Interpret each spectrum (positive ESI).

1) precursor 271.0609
91.0560|2[C7H7+] 105.0718|2 119.0509|4[C8H7O+] 119.0867|2 120.0534|1 121.1030|2 123.0824|2 133.1022|2 145.0296|2[C9H5O2+] 145.1012|1 149.0984|1 153.0196|14[C7H5O4+] 154.0207|1 197.0625|1[C13H9O2+ (loss of C2H2O3)] 225.0557|1[C14H9O3+ (loss of CH2O2)] 243.0727|1 253.0526|1[C15H9O4+ (loss of H2O)] 271.0619|100[C15H11O5+ (precursor)]
Identity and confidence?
Ion formula C15H11O5+; adduct and structure open. Observed at 295 s.

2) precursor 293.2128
79.0552|95[C6H7+] 81.0717|69[C6H9+] 91.0560|81[C7H7+] 93.0714|76[C7H9+] 95.0875|54[C7H11+] 105.0712|91[C8H9+] 107.0868|100[C8H11+] 119.0863|84[C9H11+] 121.0642|34 121.1025|48[C9H13+] 131.0865|63[C10H11+] 133.1023|89[C10H13+] 145.1018|44[C11H13+] 147.1193|37 149.0980|43[C10H13O+] 151.1122|35[C10H15O+] 159.1170|40 275.2019|71[C18H27O2+ (loss of H2O)]
What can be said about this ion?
Ion formula C18H29O3+; adduct and structure open. Observed at 298 s.

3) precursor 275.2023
79.0554|17[C6H7+] 81.0713|20[C6H9+] 91.0555|36[C7H7+] 93.0705|26[C7H9+] 95.0866|17[C7H11+] 105.0710|100[C8H9+] 107.0495|13[C7H7O+] 107.0876|29[C8H11+] 117.0717|22[C9H9+] 119.0865|52[C9H11+] 121.0663|10[C8H9O+] 121.1036|19 131.0865|26[C10H11+] 133.1022|55[C10H13+] 134.1060|13 145.1013|15 147.1182|26[C11H15+] 275.2025|32[C18H27O2+ (precursor)]
What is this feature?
Ion formula C18H27O2+; adduct and structure open. Class: Fatty Acyls. Observed at 298 s.

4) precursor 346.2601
81.0711|35[C6H9+] 91.0561|31[C7H7+] 93.0711|30[C7H9+] 95.0867|32[C7H11+] 97.1025|26[C7H13+] 105.0714|26[C8H9+] 107.0866|47[C8H11+] 109.1027|100[C8H13+] 133.1023|34[C10H13+] 135.1186|27[C10H15+] 145.1015|26[C11H13+] 147.1169|26 149.0990|27 149.1335|36[C11H17+] 155.1085|77[C9H15O2+] 159.1182|23[C12H15+] 195.1394|32 275.2020|54[C18H27O2+ (loss of H9NO3)]
What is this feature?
Ion C18H36NO5+, likely [M+NH4]+ of C18H32O5; structure open. Class: Fatty Acyls. Observed at 299 s.

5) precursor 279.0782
205.0777|100[C14H9N2+ (loss of C2H2O3)] 206.0810|15 233.0726|58[C15H9N2O+ (loss of CH2O2)] 234.0758|10 251.0833|16[C15H11N2O2+ (loss of CO)]
What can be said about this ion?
Ion C16H11N2O3+, likely [M+H]+ of C16H10N2O3; structure open. Observed at 307 s.
Possible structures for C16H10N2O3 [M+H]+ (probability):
  1-(furan-3-yl)-9H-pyrido[3,4-b]indole-3-carboxylic acid, O=C(O)c1cc2c([nH]c3ccccc32)c(-c2ccoc2)n1: 17%
  Dehydroxymethylflazine, O=C(O)c1cc2c([nH]c3ccccc32)c(-c2ccco2)n1: 15%
  other: 68%

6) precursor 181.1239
79.0558|29[C6H7+] 81.0713|14[C6H9+] 91.0562|76[C7H7+ (loss of C4H10O2)] 93.0703|70[C7H9+ (loss of C4H8O2)] 95.0867|28[C7H11+ (loss of C4H6O2)] 105.0714|64[C8H9+ (loss of C3H8O2)] 107.0864|100[C8H11+ (loss of C3H6O2)] 109.0669|12[C7H9O+ (loss of C4H8O)] 117.0710|16[C9H9+ (loss of C2H8O2)] 119.0877|33[C9H11+ (loss of C2H6O2)] 121.0666|27[C8H9O+ (loss of C3H8O)] 121.1025|59[C9H13+ (loss of C2H4O2)] 123.0818|14[C8H11O+ (loss of C3H6O)] 135.1185|84[C10H15+ (loss of CH2O2)] 139.0782|13 145.1022|23[C11H13+ (loss of 2 H2O)] 163.1124|68[C11H15O+ (loss of H2O)] 181.1237|35[C11H17O2+ (precursor)]
Identity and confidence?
[M+H]+ of C11H16O2. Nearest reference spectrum Dihydroactinidiolide, CC1(C)CCCC2(C)OC(=O)C=C12; the fit is partial, so an isomer is as likely. Observed at 308 s.

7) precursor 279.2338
79.0572|16 81.0718|74 91.0546|23[C7H7+] 93.0712|39[C7H9+] 95.0863|100[C7H11+] 105.0714|16[C8H9+] 107.0867|26[C8H11+] 109.1026|49[C8H13+] 110.1059|14 119.0863|23[C9H11+] 121.1035|30 131.0884|30 135.1190|32[C10H15+] 145.1004|17 147.1168|18 167.1443|12[C11H19O+] 201.0483|19 279.2319|13[C18H31O2+ (precursor)]
What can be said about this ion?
Ion formula C18H31O2+; adduct and structure open. Class: Fatty Acyls. Observed at 322 s.

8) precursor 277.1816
79.0561|4 81.0713|12[C6H9+] 93.0710|11[C7H9+] 95.0872|4[C7H11+] 97.0662|6[C6H9O+] 105.0708|5[C8H9+] 107.0877|5 109.0666|16[C7H9O+] 111.0448|6[C6H7O2+] 119.0874|6[C9H11+] 133.1016|5[C10H13+] 137.0608|100[C8H9O2+] 138.0631|7 147.0823|4[C10H11O+] 149.0968|5[C10H13O+] 161.0975|7[C11H13O+] 175.1130|6[C12H15O+] 201.0476|5
Identity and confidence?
Ion formula C17H25O3+; adduct and structure open. Observed at 345 s.

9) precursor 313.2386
79.0556|39[C6H7+] 81.0708|58[C6H9+] 91.0558|51[C7H7+] 93.0712|92[C7H9+] 95.0868|100[C7H11+] 105.0709|56[C8H9+] 107.0866|77[C8H11+] 109.1029|52[C8H13+] 119.0861|38[C9H11+] 121.1015|69[C9H13+] 123.0810|24[C8H11O+] 131.0870|44[C10H11+] 133.1022|51[C10H13+] 135.1179|57[C10H15+] 145.1036|36 147.1187|49[C11H15+] 149.1340|49[C11H17+] 159.1178|36[C12H15+]
Identity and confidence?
Ion formula C18H33O4+; adduct and structure open. Observed at 360 s.

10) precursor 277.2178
79.0558|43[C6H7+] 81.0709|28[C6H9+] 91.0554|46[C7H7+] 93.0715|100[C7H9+] 95.0873|52[C7H11+] 105.0714|49[C8H9+] 107.0873|73[C8H11+] 109.1031|28[C8H13+] 119.0864|26[C9H11+] 121.1039|54 131.0864|20[C10H11+] 133.1014|63[C10H13+] 135.1183|83[C10H15+] 145.1024|31[C11H13+] 147.1174|28[C11H15+] 149.1343|23[C11H17+] 159.1188|31[C12H15+] 277.2162|28[C18H29O2+ (precursor)]
What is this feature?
Ion formula C18H29O2+; adduct and structure open. Observed at 361 s.

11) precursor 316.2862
69.0721|28 81.0714|55[C6H9+] 83.0875|35 93.0718|24[C7H9+] 95.0868|100[C7H11+] 105.0712|42[C8H9+] 107.0864|35[C8H11+] 109.1026|59[C8H13+] 119.0865|46[C9H11+] 121.1023|30[C9H13+] 133.1014|40[C10H13+] 135.1179|27[C10H15+] 147.1175|45[C11H15+] 163.1490|23[C12H19+] 175.1492|31 245.2281|28[C18H29+ (loss of H9NO3)] 280.2645|37[C18H34NO+ (loss of 2 H2O)] 298.2749|24[C18H36NO2+ (loss of H2O)]
What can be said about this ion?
Ion formula C18H38NO3+; adduct and structure open. Observed at 370 s.

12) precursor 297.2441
79.0550|32[C6H7+] 81.0711|73[C6H9+] 83.0864|38[C6H11+] 91.0558|34[C7H7+] 93.0711|40[C7H9+] 95.0872|100[C7H11+] 97.0663|28[C6H9O+] 97.1028|41[C7H13+] 107.0868|63[C8H11+] 109.1019|54[C8H13+] 121.1024|39[C9H13+] 123.0815|34[C8H11O+] 125.0968|34[C8H13O+] 131.0877|29[C10H11+] 133.1045|55 135.1176|40[C10H15+] 149.1353|29 279.2335|25[C18H31O2+ (loss of H2O)]
Annotation?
Ion formula C18H33O3+; adduct and structure open. Observed at 374 s.

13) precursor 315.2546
67.0554|29[C5H7+] 79.0562|25 81.0711|79[C6H9+] 91.0554|31[C7H7+] 93.0718|53[C7H9+] 95.0866|100[C7H11+] 97.1038|29 107.0864|90[C8H11+] 109.1022|95[C8H13+] 119.0871|31[C9H11+] 121.1030|49[C9H13+] 123.0806|25[C8H11O+] 123.1179|26[C9H15+] 131.0869|24[C10H11+] 135.1189|49[C10H15+] 147.1175|29[C11H15+] 149.1344|38[C11H17+] 279.2329|29[C18H31O2+ (loss of 2 H2O)]
What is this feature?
Ion C18H35O4+, likely [M+H]+ of C18H34O4; structure open. Observed at 375 s.

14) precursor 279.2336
67.0559|26[C5H7+] 79.0555|35[C6H7+] 81.0705|54[C6H9+] 91.0551|29[C7H7+] 93.0710|51[C7H9+] 95.0870|100[C7H11+] 97.0662|19[C6H9O+] 107.0876|22 109.1025|53[C8H13+] 121.1027|37[C9H13+] 131.0871|39[C10H11+] 133.1013|21[C10H13+] 135.1187|34[C10H15+] 139.1124|20[C9H15O+] 145.1026|17[C11H13+] 147.1172|41[C11H15+] 149.1356|18 279.2352|19[C18H31O2+ (precursor)]
Identity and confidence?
Ion formula C18H31O2+; adduct and structure open. Class: Fatty Acyls. Observed at 376 s.

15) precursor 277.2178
77.0412|14 79.0552|53[C6H7+] 81.0708|30[C6H9+] 91.0547|35[C7H7+] 93.0713|100[C7H9+] 94.0758|11 95.0862|23[C7H11+] 97.0654|12[C6H9O+] 105.0707|21[C8H9+] 107.0864|56[C8H11+] 109.0650|12[C7H9O+] 119.0882|21 121.1025|34[C9H13+] 133.1020|25[C10H13+] 135.1182|44[C10H15+] 147.0448|17 149.1359|16 161.1325|11
Identity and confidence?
Ion formula C18H29O2+; adduct and structure open. Observed at 400 s.

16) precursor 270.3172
102.1282|3[C6H16N+] 114.1307|1 121.1018|1 184.2081|3[C12H26N+ (loss of C6H14)] 186.2232|36[C12H28N+ (loss of C6H12)] 187.2245|4 270.3171|100[C18H40N+ (precursor)]
Best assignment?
Ion formula C18H40N+; adduct and structure open. Observed at 403 s.

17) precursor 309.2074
107.0870|4[C8H11+] 109.0304|3 109.0659|3 121.1003|3 123.0455|4 123.0809|5[C8H11O+] 125.0980|3 151.0769|9[C9H11O2+] 151.1128|6[C10H15O+] 165.0926|100[C10H13O2+] 166.0963|12 171.1182|3 179.1092|10[C11H15O2+] 193.1238|15[C12H17O2+] 205.1589|3 263.2040|5[C17H27O2+ (loss of CH2O2)] 291.1960|3
What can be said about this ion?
Ion formula C18H29O4+; adduct and structure open. Observed at 414 s.

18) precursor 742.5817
123.0427|7 209.0817|5[C11H13O4+] 233.2291|5[C17H29+] 237.1108|5 250.2544|11[C17H32N+] 262.2549|100[C18H32N+] 263.2576|16 280.2658|11[C18H34NO+] 299.0627|5 300.2936|6[C18H38NO2+] 532.5111|5[C35H66NO2+] 544.5092|26 545.5149|9 546.5206|6 562.5202|20 563.5197|6[C40H67O+] 724.5724|6 725.5781|5
Annotation?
Ion C42H80NO9+, likely [M+H]+ of C42H79NO9; structure open. Observed at 620 s.

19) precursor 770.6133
123.0426|8 137.0584|5 181.0863|4[C10H13O3+] 209.0811|5 233.2284|4[C17H29+] 237.1109|4 250.2536|10[C17H32N+] 262.2544|100[C18H32N+] 263.2572|18 280.2644|10[C18H34NO+] 328.3244|5[C20H42NO2+] 560.5370|5 572.5411|23 573.5469|9 574.5512|6 590.5499|16[C42H70O+•] 591.5569|8[C42H71O+] 752.5990|7
Which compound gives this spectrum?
Lipid HexCer 38:2;O3 (C44H83NO9, [M+H]+); chains and positions are not fixed. Observed at 654 s.

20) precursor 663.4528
123.0430|4 197.0820|4 209.0794|4 237.1104|3 329.1625|4 383.1433|10[C22H24O4P+] 439.2061|32[C26H32O4P+] 440.2083|11 495.2668|100[C30H40O4P+] 496.2709|32 497.2724|5 551.3293|63 552.3311|22 553.3359|4 607.3904|30 608.3933|12 609.3986|4 663.4543|13[C42H64O4P+ (precursor)]
What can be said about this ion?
Neutral formula C42H63O4P ([M+H]+); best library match Tris(2,4-di-tert-butylphenyl)phosphate, SMILES CC(C)(C)c1ccc(OP(=O)(Oc2ccc(C(C)(C)C)cc2C(C)(C)C)Oc2ccc(C(C)(C)C)cc2C(C)(C)C)c(C(C)(C)C)c1. Observed at 691 s.

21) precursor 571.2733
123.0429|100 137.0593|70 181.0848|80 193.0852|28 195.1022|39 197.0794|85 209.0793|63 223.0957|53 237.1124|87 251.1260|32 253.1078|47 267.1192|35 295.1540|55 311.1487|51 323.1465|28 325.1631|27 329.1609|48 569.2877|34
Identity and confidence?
No annotation. Observed at 741 s.

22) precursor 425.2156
123.0431|80[C5H8NaO2+] 137.0589|23[C6H10NaO2+] 163.0740|23[C8H12NaO2+] 177.0895|24[C9H14NaO2+] 179.0695|74[C8H12NaO3+] 181.0861|33[C8H14NaO3+] 193.0850|32[C9H14NaO3+] 195.1013|49[C9H16NaO3+] 209.0799|58[C9H14NaO4+] 223.0925|36 235.0973|28[C11H16NaO4+] 235.1317|59[C12H20NaO3+] 237.1120|100[C11H18NaO4+] 251.1271|25[C12H20NaO4+] 277.1423|24[C14H22NaO4+] 295.1541|35[C14H24NaO5+] 423.2339|25 425.2144|33[C20H34NaO8+ (precursor)]
What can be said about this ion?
Ion C20H34NaO8+, likely [M+Na]+ of C20H34O8; structure open. Observed at 750 s.

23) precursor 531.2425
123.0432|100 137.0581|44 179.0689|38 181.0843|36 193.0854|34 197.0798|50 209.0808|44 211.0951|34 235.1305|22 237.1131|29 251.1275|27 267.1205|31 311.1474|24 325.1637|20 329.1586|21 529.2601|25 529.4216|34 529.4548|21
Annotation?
Not annotated. Observed at 754 s.

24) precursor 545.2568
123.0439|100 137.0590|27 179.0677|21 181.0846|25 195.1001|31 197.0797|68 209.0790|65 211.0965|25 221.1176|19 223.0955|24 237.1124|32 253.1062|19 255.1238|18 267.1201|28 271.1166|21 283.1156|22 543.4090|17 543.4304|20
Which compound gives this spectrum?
Not annotated. Observed at 754 s.

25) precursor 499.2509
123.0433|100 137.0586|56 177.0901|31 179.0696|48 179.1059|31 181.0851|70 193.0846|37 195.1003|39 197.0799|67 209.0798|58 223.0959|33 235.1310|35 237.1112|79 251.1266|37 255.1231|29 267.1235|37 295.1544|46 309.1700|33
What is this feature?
No annotation. Observed at 764 s.

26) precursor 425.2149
121.0642|19[C6H10NaO+] 123.0432|53[C5H8NaO2+] 137.0592|24[C6H10NaO2+] 177.0901|20[C9H14NaO2+] 179.0686|41[C8H12NaO3+] 181.0855|29[C8H14NaO3+] 193.0849|22[C9H14NaO3+] 195.1011|21[C9H16NaO3+] 209.0819|21[C11H13O4+] 223.0957|32[C10H16NaO4+] 235.1318|31[C12H20NaO3+] 237.1116|100[C11H18NaO4+] 265.1036|16 277.1425|17[C14H22NaO4+] 295.1528|29[C14H24NaO5+] 307.1528|21[C15H24NaO5+] 423.2346|25 425.2132|33
Best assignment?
Ion C20H34NaO8+, likely [M+Na]+ of C20H34O8; structure open. Observed at 782 s.

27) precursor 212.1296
91.0549|16[C7H7+] 93.0720|19 94.0662|11[C6H8N+] 95.0498|13[C6H7O+] 96.0823|71[C6H10N+] 98.0951|7 110.0979|100[C7H12N+] 111.0824|45[C7H11O+] 112.0787|35 123.0792|9 125.0990|9 135.0802|15 137.0966|15[C9H13O+ (loss of C2H5NO2)] 151.0735|8 152.1076|32[C9H14NO+ (loss of C2H4O2)] 153.0927|17[C9H13O2+ (loss of C2H5NO)] 154.0885|13[C8H12NO2+ (loss of C3H6O)] 212.1294|14[C11H18NO3+ (precursor)]
Annotation?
Ion formula C11H18NO3+; adduct and structure open. Observed at 787 s.

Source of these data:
Organism: Zea mays
MS platform: maXis
Preparation in this study: Foodomics extraction protocol for silage samples; LC-MS on a maXis QTOF instrument.
Sample: material: corn silage
Dataset: Corn silage samples 2017-2018
MassIVE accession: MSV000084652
